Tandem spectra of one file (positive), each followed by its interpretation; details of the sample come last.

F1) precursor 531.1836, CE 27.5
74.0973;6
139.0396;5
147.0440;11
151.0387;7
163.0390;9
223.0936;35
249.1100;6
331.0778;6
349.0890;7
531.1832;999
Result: Likely formula C25H32O11 ([M+Na]+, ion C25H32NaO11+). (p = 0.93).
Chance of each structure for C25H32O11 [M+Na]+: CC1CC2OC(=O)C(COC3OC(COC(=O)C=Cc4ccc(O)cc4)C(O)C(O)C3O)C2C1CO (in silico) (0.08) | CC1CC2OC(=O)C(COC3OC(CO)C(O)C(O)C3OC(=O)C=Cc3ccc(O)cc3)C2C1CO (in silico) (0.04) | something else (0.88)
Peaks: m/z 139.0396 C7H7O3+ | m/z 147.0440 C9H7O2+ | m/z 151.0387 C8H7O3+ | m/z 163.0390 C9H7O3+ | m/z 223.0936 C10H16NaO4+ | m/z 249.1100 C12H18NaO4+ | m/z 349.0890 C15H18NaO8+ | m/z 531.1832 C25H32NaO11+ (precursor)

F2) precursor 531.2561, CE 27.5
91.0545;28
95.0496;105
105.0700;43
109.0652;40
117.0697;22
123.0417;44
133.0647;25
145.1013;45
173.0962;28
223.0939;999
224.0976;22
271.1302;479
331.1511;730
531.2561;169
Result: Likely formula C27H40O9 ([M+Na]+, ion C27H40NaO9+). Likely class: Prenol lipids. (p = 0.98).
Peaks: m/z 95.0496 C6H7O+ | m/z 105.0700 C8H9+ | m/z 109.0652 C7H9O+ | m/z 123.0417 C5H8NaO2+ | m/z 145.1013 C11H13+ | m/z 223.0939 C10H16NaO4+ | m/z 271.1302 C15H20NaO3+ | m/z 331.1511 C17H24NaO5+ | m/z 531.2561 C27H40NaO9+ (precursor)

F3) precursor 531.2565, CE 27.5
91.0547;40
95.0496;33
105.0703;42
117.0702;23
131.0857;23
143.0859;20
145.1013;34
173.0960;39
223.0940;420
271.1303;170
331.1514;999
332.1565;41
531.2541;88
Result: Likely formula C27H40O9 ([M+Na]+, ion C27H40NaO9+). (p = 0.99).
Peaks: m/z 91.0547 C7H7+ | m/z 105.0703 C8H9+ | m/z 223.0940 C10H16NaO4+ | m/z 271.1303 C15H20NaO3+ | m/z 331.1514 C17H24NaO5+ | m/z 531.2541 C27H40NaO9+ (precursor)

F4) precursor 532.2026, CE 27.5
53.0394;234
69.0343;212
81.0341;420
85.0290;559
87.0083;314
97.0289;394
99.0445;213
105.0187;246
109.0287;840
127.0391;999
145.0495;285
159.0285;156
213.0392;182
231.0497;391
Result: Likely formula C23H30O13 ([M+NH4]+, ion C23H34NO13+). (p = 0.98).
Peaks: m/z 53.0394 C4H5+ | m/z 69.0343 C4H5O+ | m/z 81.0341 C5H5O+ | m/z 85.0290 C4H5O2+ | m/z 87.0083 C3H3O3+ | m/z 97.0289 C5H5O2+ | m/z 99.0445 C5H7O2+ | m/z 105.0187 C3H5O4+ | m/z 109.0287 C6H5O2+ | m/z 127.0391 C6H7O3+ | m/z 145.0495 C6H9O4+ | m/z 159.0285 C6H7O5+ | m/z 213.0392 C9H9O6+ | m/z 231.0497 C9H11O7+

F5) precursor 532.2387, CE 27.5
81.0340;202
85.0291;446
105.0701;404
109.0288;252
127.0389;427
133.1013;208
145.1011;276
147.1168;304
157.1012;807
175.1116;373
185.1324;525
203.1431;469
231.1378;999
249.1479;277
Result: Likely formula C24H34O12 ([M+NH4]+, ion C24H38NO12+). (p = 0.99).
Peaks: m/z 81.0340 C5H5O+ | m/z 85.0291 C4H5O2+ | m/z 105.0701 C8H9+ | m/z 109.0288 C6H5O2+ | m/z 127.0389 C6H7O3+ | m/z 133.1013 C10H13+ | m/z 145.1011 C11H13+ | m/z 147.1168 C11H15+ | m/z 157.1012 C12H13+ | m/z 175.1116 C12H15O+ | m/z 185.1324 C14H17+ | m/z 203.1431 C14H19O+ | m/z 231.1378 C15H19O2+ | m/z 249.1479 C15H21O3+

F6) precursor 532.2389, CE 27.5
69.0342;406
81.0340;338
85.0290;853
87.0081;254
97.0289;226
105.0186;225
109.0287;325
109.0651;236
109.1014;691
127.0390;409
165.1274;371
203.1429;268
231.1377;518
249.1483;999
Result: Likely formula C24H34O12 ([M+NH4]+, ion C24H38NO12+). (p = 0.96).
Peaks: m/z 69.0342 C4H5O+ | m/z 81.0340 C5H5O+ | m/z 85.0290 C4H5O2+ | m/z 87.0081 C3H3O3+ | m/z 97.0289 C5H5O2+ | m/z 105.0186 C3H5O4+ | m/z 109.0287 C6H5O2+ | m/z 109.0651 C7H9O+ | m/z 109.1014 C8H13+ | m/z 127.0390 C6H7O3+ | m/z 165.1274 C11H17O+ | m/z 203.1429 C14H19O+ | m/z 231.1377 C15H19O2+ | m/z 249.1483 C15H21O3+

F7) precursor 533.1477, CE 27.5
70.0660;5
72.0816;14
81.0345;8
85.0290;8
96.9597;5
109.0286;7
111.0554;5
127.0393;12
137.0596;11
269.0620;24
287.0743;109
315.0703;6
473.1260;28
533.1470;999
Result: The ion is C20H30NaO15+. (p = 0.95).
Chance of each structure for C20H30O15 [M+Na]+: CC(=O)OCC1OC(OCC2(O)OC(CO)C(OC(C)=O)C2OC(C)=O)C(O)C(O)C1OC(C)=O (0.17) | CC(=O)OC1C(O)OC(CO)C(OC2OC(CO)C(O)C(OC(C)=O)C2OC(C)=O)C1OC(C)=O (0.13) | CC(=O)OC1C(OC2OC(CO)C(O)C(OC(C)=O)C2OC(C)=O)OC(CO)C(O)C1OC(C)=O (0.05) | COC(=O)C1OC(OC)C(O)C(OC(C)=O)C1OC1OC(COC(C)=O)C(OC(C)=O)C(O)C1O (0.05) | something else (0.60)
Peaks: m/z 81.0345 C5H5O+ | m/z 85.0290 C4H5O2+ | m/z 109.0286 C6H5O2+ | m/z 127.0393 C6H7O3+ | m/z 137.0596 C8H9O2+ | m/z 287.0743 C10H16NaO8+ | m/z 473.1260 C18H26NaO13+ | m/z 533.1470 C20H30NaO15+ (precursor)

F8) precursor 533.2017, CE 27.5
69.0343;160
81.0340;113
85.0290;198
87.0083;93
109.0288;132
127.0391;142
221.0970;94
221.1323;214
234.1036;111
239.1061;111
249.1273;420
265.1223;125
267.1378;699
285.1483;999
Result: Likely formula C27H32O11 ([M+H]+, ion C27H33O11+). (p = 0.94).
Peaks: m/z 69.0343 C4H5O+ | m/z 81.0340 C5H5O+ | m/z 85.0290 C4H5O2+ | m/z 87.0083 C3H3O3+ | m/z 109.0288 C6H5O2+ | m/z 127.0391 C6H7O3+ | m/z 221.0970 C16H13O+ | m/z 221.1323 C17H17+ | m/z 234.1036 C17H14O+• | m/z 239.1061 C16H15O2+ | m/z 249.1273 C18H17O+ | m/z 265.1223 C18H17O2+ | m/z 267.1378 C18H19O2+ | m/z 285.1483 C18H21O3+
